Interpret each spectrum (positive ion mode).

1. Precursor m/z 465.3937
57.0707 : 393 (C4H9+)
59.0498 : 238 (C3H7O+)
67.0548 : 349 (C5H7+)
69.0706 : 315 (C5H9+)
71.0863 : 648 (C5H11+)
81.0704 : 727 (C6H9+)
83.0860 : 306 (C6H11+)
85.1018 : 421 (C6H13+)
89.0602 : 225
90.9772 : 263
95.0861 : 999 (C7H11+)
97.1018 : 259 (C7H13+)
101.0599 : 117 (C5H9O2+)
109.1016 : 201 (C8H13+)
121.1013 : 351 (C9H13+)
123.1171 : 189 (C9H15+)
135.1172 : 297 (C10H15+)
137.1326 : 220 (C10H17+)
155.1436 : 484 (C10H19O+)
294.3155 : 575
312.3264 : 196
385.2921 : 249
Result: C29H53O4+; most likely C29H54O5 as [M+H-H2O]+. No structure assigned. Class: Glycerolipids. Retention time: 2776 s.

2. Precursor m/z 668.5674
57.0708 : 650 (C4H9+)
59.0498 : 154 (C3H7O+)
71.0862 : 855 (C5H11+)
73.0653 : 155 (C4H9O+)
83.0859 : 89 (C6H11+)
85.1017 : 775 (C6H13+)
87.0445 : 274 (C4H7O2+)
89.0602 : 999
90.9770 : 424
91.0580 : 74
99.1171 : 129 (C7H15+)
112.1280 : 65
117.0913 : 374 (C6H13O2+)
133.0860 : 329
141.1633 : 113 (C10H21+)
162.1045 : 71
270.9792 : 132
295.9234 : 70
589.4256 : 139
Result: C36H78NO9+; most likely C36H74O9 as [M+NH4]+. No structure assigned. Class: Organooxygen compounds. Retention time: 2647 s.

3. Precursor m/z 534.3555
62.0607 : 287 (C2H8NO+)
69.0707 : 82 (C5H9+)
71.0861 : 63 (C5H11+)
81.0703 : 77 (C6H9+)
90.9773 : 268
95.0859 : 225 (C7H11+)
104.1073 : 70
109.1017 : 99 (C8H13+)
123.1167 : 77 (C9H15+)
336.8020 : 130
338.7994 : 119
340.7981 : 110
345.1772 : 79
362.3429 : 124 (C24H44NO+)
362.7824 : 244
364.7802 : 228
366.7778 : 116
393.3362 : 999
394.3374 : 79
447.2141 : 65
455.2528 : 96
487.3272 : 77
Result: [M+H]+ of LPE 22:2, C27H52NO7P (rule-based lipid annotation). The chain is known only by its carbons and double bonds. Retention time: 2253 s.

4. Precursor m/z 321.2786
67.0550 : 480 (C5H7+)
69.0706 : 135 (C5H9+)
81.0705 : 923 (C6H9+)
83.0862 : 182 (C6H11+)
93.0705 : 140 (C7H9+)
95.0860 : 999 (C7H11+)
97.1017 : 150 (C7H13+)
107.0860 : 150 (C8H11+)
109.1016 : 604 (C8H13+)
121.1014 : 216 (C9H13+)
123.1171 : 252 (C9H15+)
135.1169 : 212 (C10H15+)
137.1325 : 127 (C10H17+)
149.1324 : 124 (C11H17+)
159.1167 : 136 (C12H15+)
163.1117 : 112 (C11H15O+)
173.1328 : 224 (C13H17+)
177.1277 : 140 (C12H17O+)
191.1427 : 118 (C13H19O+)
271.2420 : 333 (C20H31+ (CH6O2 lost))
289.2522 : 188
321.2789 : 201 (C21H37O2+ precursor)
Result: Ion formula C21H37O2+; adduct and structure open. Retention time: 2343 s.

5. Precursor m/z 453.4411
57.0708 : 120 (C4H9+)
59.0500 : 336 (C3H7O+)
71.0862 : 98 (C5H11+)
72.0815 : 286 (C4H10N+)
81.0704 : 62 (C6H9+)
83.0862 : 34
85.1017 : 61 (C6H13+)
87.0444 : 170 (C4H7O2+)
89.0601 : 101
90.9773 : 110
95.0858 : 34
101.0601 : 134 (C5H9O2+)
186.9403 : 65
186.9952 : 92
218.9401 : 62
240.2322 : 780 (C15H30NO+)
253.2641 : 258 (C16H33N2+)
254.2478 : 619 (C16H32NO+)
271.2743 : 999 (C16H35N2O+)
272.2784 : 109
313.2728 : 70
347.1765 : 81
Result: C28H57N2O2+; most likely C28H56N2O2 as [M+H]+. No structure assigned. Class: Fatty Acyls. Retention time: 2384 s.
Ranked candidates for C28H56N2O2 [M+H]+: CCCCCCCCCCCC(=O)NCCCN(C)C(=O)CCCCCCCCCCC (in silico): 0.05 | N-[4-(dodecanoylamino)butyl]dodecanamide, CCCCCCCCCCCC(=O)NCCCCNC(=O)CCCCCCCCCCC: 0.05 | not listed: 0.90

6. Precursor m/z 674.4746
57.0343 : 53 (C3H5O+)
59.0499 : 264 (C3H7O+)
86.0969 : 28
89.0604 : 31
90.9772 : 45
117.0915 : 49 (C6H13O2+)
184.0734 : 999 (C5H15NO4P+)
348.9925 : 20
Result: PC 28:2, C36H68NO8P, [M+H]+; phosphatidylcholine by its class-specific fragments. Retention time: 2611 s.

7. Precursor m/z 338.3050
66.9142 : 223
67.0549 : 474 (C5H7+)
69.0706 : 171 (C5H9+)
81.0704 : 884 (C6H9+)
83.0861 : 258 (C6H11+)
93.0702 : 180 (C7H9+)
95.0860 : 999 (C7H11+)
97.1019 : 153 (C7H13+)
107.0858 : 165 (C8H11+)
109.1015 : 520 (C8H13+)
119.0858 : 144 (C9H11+)
121.1017 : 238 (C9H13+)
123.1169 : 230 (C9H15+)
133.1013 : 110 (C10H13+)
135.1169 : 265 (C10H15+)
147.1171 : 91 (C11H15+)
149.0963 : 94 (C10H13O+)
149.1327 : 136 (C11H17+)
159.1172 : 134 (C12H15+)
163.1118 : 128 (C11H15O+)
173.1332 : 176 (C13H17+)
187.1484 : 99
Result: C21H40NO2+; most likely C21H36O2 as [M+NH4]+. No structure assigned. Retention time: 2338 s.

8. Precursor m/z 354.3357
57.0708 : 155 (C4H9+)
62.0609 : 999 (C2H8NO+)
67.0550 : 150 (C5H7+)
69.0706 : 190 (C5H9+)
81.0705 : 203 (C6H9+)
83.0861 : 118 (C6H11+)
93.0703 : 231 (C7H9+)
95.0860 : 190 (C7H11+)
105.0701 : 120 (C8H9+)
107.0859 : 133 (C8H11+)
119.0857 : 153 (C9H11+)
121.1015 : 148 (C9H13+)
133.1013 : 143 (C10H13+)
147.0805 : 122
163.1485 : 120 (C12H19+)
175.1482 : 113 (C13H19+)
217.1949 : 190
259.2056 : 189
320.1444 : 135
321.1415 : 201
323.1341 : 288
341.1454 : 165
Result: [M+H]+ of NAE 20:1, C22H43NO2 (rule-based lipid annotation). Double-bond position and branching are not determined. Retention time: 2016 s.

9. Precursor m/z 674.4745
59.0499 : 165 (C3H7O+)
86.0969 : 53 (C5H12N+)
89.0601 : 33
90.9771 : 45
117.0912 : 46 (C6H13O2+)
184.0733 : 999 (C5H15NO4P+)
Result: Fragments are those of a phosphatidylcholine. Mass fits PC 28:2, C36H68NO8P, as [M+H]+. Only the total of carbons and double bonds is known. Retention time: 2562 s.

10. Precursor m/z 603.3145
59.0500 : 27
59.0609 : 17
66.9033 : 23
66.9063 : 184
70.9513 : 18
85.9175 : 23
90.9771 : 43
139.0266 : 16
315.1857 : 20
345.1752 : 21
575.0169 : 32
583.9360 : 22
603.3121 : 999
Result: Unassigned. Retention time: 1998 s.

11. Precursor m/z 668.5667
57.0706 : 287 (C4H9+)
59.0498 : 95 (C3H7O+)
71.0862 : 268 (C5H11+)
73.0655 : 35
85.1017 : 280 (C6H13+)
87.0445 : 40 (C4H7O2+)
89.0602 : 999
90.9772 : 65
95.0860 : 35
117.0913 : 39
133.0861 : 458
177.1122 : 119
182.9628 : 29
194.9635 : 34
228.9691 : 79
242.9838 : 62
270.9795 : 142
288.9897 : 36
353.1814 : 112
381.3513 : 29
385.2078 : 116
589.4241 : 64
Result: C36H78NO9+; most likely C36H74O9 as [M+NH4]+. No structure assigned. Class: Organooxygen compounds. Retention time: 2553 s.

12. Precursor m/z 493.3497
57.0707 : 388 (C4H9+)
71.0863 : 89 (C5H11+)
89.0602 : 91
90.9772 : 110
109.1014 : 161 (C8H13+)
127.1119 : 706 (C8H15O+)
272.8747 : 101
320.3300 : 288
321.3344 : 196
327.2526 : 999 (C17H36NaO4+)
328.2575 : 86
338.3421 : 146
338.8015 : 188
339.3448 : 110
340.7986 : 207
349.2348 : 352
364.7799 : 95
366.7787 : 183
413.2293 : 169
413.3241 : 628 (C22H46NaO5+ (C5H4O lost))
414.3289 : 97
493.3509 : 324 (C27H50NaO6+ precursor)
Result: Tentative composition C27H50NaO6+. Retention time: 2551 s.

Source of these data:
Organism: Bathymodiolus gladius
Instrument: Q Exactive
Preparation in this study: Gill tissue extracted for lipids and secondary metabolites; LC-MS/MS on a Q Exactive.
Run details: material: gill tissue
Dataset: Bathymodiolus comp
MassIVE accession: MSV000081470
